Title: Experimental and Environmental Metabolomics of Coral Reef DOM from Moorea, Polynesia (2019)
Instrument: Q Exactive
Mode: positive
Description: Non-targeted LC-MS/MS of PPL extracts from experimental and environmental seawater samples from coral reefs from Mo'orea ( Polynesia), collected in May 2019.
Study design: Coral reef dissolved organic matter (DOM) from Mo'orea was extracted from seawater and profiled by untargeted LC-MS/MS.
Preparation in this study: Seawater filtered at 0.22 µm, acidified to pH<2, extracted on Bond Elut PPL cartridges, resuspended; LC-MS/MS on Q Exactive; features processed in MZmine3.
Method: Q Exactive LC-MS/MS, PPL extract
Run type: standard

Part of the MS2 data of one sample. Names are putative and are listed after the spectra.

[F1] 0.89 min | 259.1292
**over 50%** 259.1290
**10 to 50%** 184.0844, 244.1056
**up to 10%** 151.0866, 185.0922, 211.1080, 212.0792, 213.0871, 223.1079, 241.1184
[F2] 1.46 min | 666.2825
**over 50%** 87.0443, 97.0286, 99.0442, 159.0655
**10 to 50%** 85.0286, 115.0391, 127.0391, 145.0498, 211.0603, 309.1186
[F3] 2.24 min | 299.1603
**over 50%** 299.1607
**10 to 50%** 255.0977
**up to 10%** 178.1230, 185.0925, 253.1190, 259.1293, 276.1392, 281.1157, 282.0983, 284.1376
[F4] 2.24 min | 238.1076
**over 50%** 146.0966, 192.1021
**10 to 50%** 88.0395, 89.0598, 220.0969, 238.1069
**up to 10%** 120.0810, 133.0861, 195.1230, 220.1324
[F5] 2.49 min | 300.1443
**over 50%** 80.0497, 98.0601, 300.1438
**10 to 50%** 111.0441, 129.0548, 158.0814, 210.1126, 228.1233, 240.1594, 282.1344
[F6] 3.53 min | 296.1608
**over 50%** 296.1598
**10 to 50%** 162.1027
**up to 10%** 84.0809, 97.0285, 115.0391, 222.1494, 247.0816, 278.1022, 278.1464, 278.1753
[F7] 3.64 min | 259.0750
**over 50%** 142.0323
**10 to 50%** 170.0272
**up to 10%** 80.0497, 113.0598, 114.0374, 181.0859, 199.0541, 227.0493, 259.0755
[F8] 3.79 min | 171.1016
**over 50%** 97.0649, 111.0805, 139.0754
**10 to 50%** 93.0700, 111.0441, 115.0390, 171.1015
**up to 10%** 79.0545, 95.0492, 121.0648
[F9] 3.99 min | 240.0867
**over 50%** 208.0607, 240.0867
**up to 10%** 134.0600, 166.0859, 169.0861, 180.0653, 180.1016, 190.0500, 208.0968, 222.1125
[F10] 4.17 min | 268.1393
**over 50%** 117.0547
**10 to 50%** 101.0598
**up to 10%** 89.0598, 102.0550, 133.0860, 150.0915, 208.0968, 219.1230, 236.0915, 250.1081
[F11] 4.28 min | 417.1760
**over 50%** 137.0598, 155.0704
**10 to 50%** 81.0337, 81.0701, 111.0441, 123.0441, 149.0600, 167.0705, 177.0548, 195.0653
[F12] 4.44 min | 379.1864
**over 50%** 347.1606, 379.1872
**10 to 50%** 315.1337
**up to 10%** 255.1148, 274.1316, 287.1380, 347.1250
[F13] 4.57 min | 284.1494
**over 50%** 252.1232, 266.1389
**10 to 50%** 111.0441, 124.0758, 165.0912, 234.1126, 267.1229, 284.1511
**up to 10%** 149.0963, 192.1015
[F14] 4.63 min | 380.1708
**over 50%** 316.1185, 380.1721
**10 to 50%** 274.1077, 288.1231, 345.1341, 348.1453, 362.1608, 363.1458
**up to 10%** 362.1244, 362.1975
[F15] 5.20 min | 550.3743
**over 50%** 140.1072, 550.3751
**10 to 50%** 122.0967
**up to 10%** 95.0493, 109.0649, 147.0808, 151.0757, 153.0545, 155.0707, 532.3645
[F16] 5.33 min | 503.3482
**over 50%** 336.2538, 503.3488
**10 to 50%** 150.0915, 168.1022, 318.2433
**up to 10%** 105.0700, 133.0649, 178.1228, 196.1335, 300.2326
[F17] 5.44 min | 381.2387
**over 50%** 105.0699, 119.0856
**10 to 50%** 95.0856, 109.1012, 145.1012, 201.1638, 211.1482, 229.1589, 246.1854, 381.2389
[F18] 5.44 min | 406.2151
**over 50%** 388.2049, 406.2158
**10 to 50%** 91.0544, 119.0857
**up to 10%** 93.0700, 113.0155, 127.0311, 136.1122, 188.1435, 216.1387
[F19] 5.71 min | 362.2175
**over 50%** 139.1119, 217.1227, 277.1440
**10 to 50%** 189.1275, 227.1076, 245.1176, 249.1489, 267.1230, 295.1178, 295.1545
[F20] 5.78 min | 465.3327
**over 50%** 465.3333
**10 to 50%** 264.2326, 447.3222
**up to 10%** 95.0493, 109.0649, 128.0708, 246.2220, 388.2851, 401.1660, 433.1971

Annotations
F1 (259.1292): Ion C11H19N2O5+, likely [M+H]+ of C11H18N2O5; structure open.
Assigned peaks: 151.0866: C8H11N2O+ | 184.0844: C8H12N2O3+• | 185.0922: C8H13N2O3+ (C3H6O2 lost) | 211.1080: C10H15N2O3+ (CH4O2 lost) | 212.0792: C9H12N2O4+• | 213.0871: C9H13N2O4+ (C2H6O lost) | 223.1079: C11H15N2O3+ (2 H2O lost) | 241.1184: C11H17N2O4+ (H2O lost) | 244.1056: C10H16N2O5+• | 259.1290: C11H19N2O5+ (precursor)
Chance of each structure for C11H18N2O5 [M+H]+: aplysiapalythine C, CN=C1CC(O)(CO)CC(NCC(=O)O)=C1OC 29% | COC1=C(NC=C(O)CO)CC(O)(CO)CC1=N (in silico) 6% | not listed 65%
F2 (666.2825): Ion C25H48NO19+, likely [M+NH4]+ of C25H44O19; structure open. Class: Organooxygen compounds.
Assigned peaks: 85.0286: C4H5O2+ | 87.0443: C4H7O2+ | 97.0286: C5H5O2+ | 99.0442: C5H7O2+ | 115.0391: C5H7O3+ | 127.0391: C6H7O3+ | 145.0498: C6H9O4+ | 159.0655: C7H11O4+ | 211.0603: C10H11O5+ | 309.1186: C12H21O9+
F3 (299.1603): Ion C14H23N2O5+, likely [M+H]+ of C14H22N2O5; structure open. Confidence 0.92.
Assigned peaks: 178.1230: C11H16NO+ | 185.0925: C8H13N2O3+ | 253.1190: C12H17N2O4+ (C2H6O lost) | 255.0977: C11H15N2O5+ (C3H8 lost) | 259.1293: C11H19N2O5+ (C3H4 lost) | 284.1376: C13H20N2O5+• | 299.1607: C14H23N2O5+ (precursor)
F4 (238.1076): C12H15NO4, [M+H]+: CC(NC(Cc1ccccc1)C(=O)O)C(=O)O or an isomer (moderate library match).
Assigned peaks: 120.0810: C8H10N+ | 146.0966: C10H12N+ (C2H4O4 lost) | 192.1021: C11H14NO2+ (CH2O2 lost) | 238.1069: C12H16NO4+ (precursor)
F5 (300.1443): Ion formula C14H22NO6+; adduct and structure open.
Assigned peaks: 80.0497: C5H6N+ | 98.0601: C5H8NO+ | 111.0441: C6H7O2+ | 129.0548: C6H9O3+ | 158.0814: C7H12NO3+ | 210.1126: C11H16NO3+ (C3H6O3 lost) | 228.1233: C11H18NO4+ (C3H4O2 lost) | 282.1344: C14H20NO5+ (H2O lost) | 300.1438: C14H22NO6+ (precursor)
F6 (296.1608): Best ion formula, uncertain: C14H22N3O4+. Another ion of the same compound would help confirm this.
Assigned peaks: 97.0285: C5H5O2+ | 115.0391: C5H7O3+ | 162.1027: C9H12N3+ | 296.1598: C14H22N3O4+ (precursor)
F7 (259.0750): Ion C10H15N2O4S+, likely [M+H]+ of C10H14N2O4S; structure open. Class: Carboxylic acids and derivatives. Confidence 0.98.
Assigned peaks: 80.0497: C5H6N+ | 114.0374: C5H8NS+ | 142.0323: C6H8NOS+ | 170.0272: C7H8NO2S+ (C3H7NO2 lost) | 199.0541: C8H11N2O2S+ (C2H4O2 lost) | 227.0493: C9H11N2O3S+ (CH4O lost) | 259.0755: C10H15N2O4S+ (precursor)
F8 (171.1016): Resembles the [M+H]+ spectrum of Methyl jasmonate (CCC=CCC1C(=O)CCC1CC(=O)OC, m/z 225.1485); the precursor differs by -C4H6. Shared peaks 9, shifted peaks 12. Likely C9H14O3, observed as [M+H]+. The scaffold is a hypothesis.
Assigned peaks: 79.0545: C6H7+ (C3H8O3 lost) | 93.0700: C7H9+ (C2H6O3 lost) | 95.0492: C6H7O+ (C3H8O2 lost) | 97.0649: C6H9O+ (C3H6O2 lost) | 111.0441: C6H7O2+ (C3H8O lost) | 111.0805: C7H11O+ (C2H4O2 lost) | 115.0390: C5H7O3+ (C4H8 lost) | 121.0648: C8H9O+ (CH6O2 lost) | 139.0754: C8H11O2+ (CH4O lost) | 171.1015: C9H15O3+ (precursor)
F9 (240.0867): Ion formula C11H14NO5+; adduct and structure open.
Assigned peaks: 166.0859: C9H12NO2+ (C2H2O3 lost) | 169.0861: C9H13O3+ (C2HNO2 lost) | 180.0653: C9H10NO3+ (C2H4O2 lost) | 208.0607: C10H10NO4+ (CH4O lost) | 240.0867: C11H14NO5+ (precursor)
F10 (268.1393): Ion C10H22NO7+, likely [M+NH4]+ of C10H18O7; structure open.
Assigned peaks: 101.0598: C5H9O2+ | 117.0547: C5H9O3+ | 133.0860: C6H13O3+ | 150.0915: C9H12NO+
F11 (417.1760): Ion C19H29O10+, likely [M+H]+ of C19H28O10; structure open. Confidence 0.92.
Assigned peaks: 81.0337: C5H5O+ | 81.0701: C6H9+ | 111.0441: C6H7O2+ | 123.0441: C7H7O2+ | 137.0598: C8H9O2+ | 149.0600: C9H9O2+ | 155.0704: C8H11O3+ | 167.0705: C9H11O3+ | 177.0548: C10H9O3+ | 195.0653: C10H11O4+
F12 (379.1864): Ion C19H27N2O6+, likely [M+H]+ of C19H26N2O6; structure open. Confidence 0.88.
Assigned peaks: 315.1337: C17H19N2O4+ (C2H8O2 lost) | 347.1606: C18H23N2O5+ (CH4O lost) | 379.1872: C19H27N2O6+ (precursor)
F13 (284.1494): Ion formula C14H22NO5+; adduct and structure open.
Assigned peaks: 111.0441: C6H7O2+ | 124.0758: C7H10NO+ | 149.0963: C10H13O+ | 165.0912: C10H13O2+ | 192.1015: C11H14NO2+ (C3H8O3 lost) | 234.1126: C13H16NO3+ (CH6O2 lost) | 252.1232: C13H18NO4+ (CH4O lost) | 266.1389: C14H20NO4+ (H2O lost) | 267.1229: C14H19O5+ (NH3 lost) | 284.1511: C14H22NO5+ (precursor)
F14 (380.1708): Ion formula C19H26NO7+; adduct and structure open. Confidence 0.99.
Assigned peaks: 274.1077: C15H16NO4+ | 288.1231: C16H18NO4+ (C3H8O3 lost) | 316.1185: C17H18NO5+ (C2H8O2 lost) | 345.1341: C19H21O6+ (H2O + NH3 lost) | 348.1453: C18H22NO6+ (CH4O lost) | 362.1608: C19H24NO6+ (H2O lost) | 380.1721: C19H26NO7+ (precursor)
F15 (550.3743): C31H52NO7+ fits the precursor and fragments; [M+H]+ of C31H51NO7. Structure not assigned.
Assigned peaks: 95.0493: C6H7O+ | 109.0649: C7H9O+ | 122.0967: C8H12N+ | 140.1072: C8H14NO+ | 153.0545: C8H9O3+ | 532.3645: C31H50NO6+ (H2O lost) | 550.3751: C31H52NO7+ (precursor)
F16 (503.3482): Ion formula C29H47N2O5+; adduct and structure open.
Assigned peaks: 105.0700: C8H9+ | 133.0649: C9H9O+ | 150.0915: C9H12NO+ | 168.1022: C9H14NO2+ | 178.1228: C11H16NO+ | 196.1335: C11H18NO2+ | 300.2326: C20H30NO+ | 318.2433: C20H32NO2+ | 336.2538: C20H34NO3+ | 503.3488: C29H47N2O5+ (precursor)
F17 (381.2387): Formula only (level 4): C20H32N2O5, [M+H]+.
Assigned peaks: 95.0856: C7H11+ | 105.0699: C8H9+ | 109.1012: C8H13+ | 119.0856: C9H11+ | 145.1012: C11H13+ | 201.1638: C15H21+ | 229.1589: C16H21O+ | 246.1854: C16H24NO+ | 381.2389: C20H33N2O5+ (precursor)
F18 (406.2151): Ion C23H33ClNO3+, likely [M+H]+ of C23H32ClNO3; structure open.
Assigned peaks: 91.0544: C7H7+ | 93.0700: C7H9+ | 113.0155: C6H6Cl+ | 119.0857: C9H11+ | 127.0311: C7H8Cl+ | 136.1122: C9H14N+ | 188.1435: C13H18N+ | 216.1387: C14H18NO+ | 388.2049: C23H31ClNO2+ (H2O lost) | 406.2158: C23H33ClNO3+ (precursor)
Chance of each structure for C23H32ClNO3 [M+H]+: halichlorine, CC1C=CC(O)C=C(Cl)CCOC(=O)C2=CCC3CCCC4(CCCC14)N3C2 19% | not listed 81%
F19 (362.2175): Ion C17H32NO7+, likely [M+NH4]+ of C17H28O7; structure open.
Assigned peaks: 139.1119: C9H15O+ | 189.1275: C13H17O+ | 217.1227: C14H17O2+ | 245.1176: C15H17O3+ | 249.1489: C15H21O3+ | 267.1230: C14H19O5+ (C3H13NO2 lost) | 277.1440: C16H21O4+ (CH11NO3 lost) | 295.1545: C16H23O5+ (CH9NO2 lost)
F20 (465.3327): Best ion formula, uncertain: C26H45N2O5+.
Assigned peaks: 95.0493: C6H7O+ | 109.0649: C7H9O+ | 128.0708: C6H10NO2+ | 246.2220: C17H28N+ | 264.2326: C17H30NO+ | 388.2851: C24H38NO3+ (C2H7NO2 lost) | 447.3222: C26H43N2O4+ (H2O lost) | 465.3333: C26H45N2O5+ (precursor)
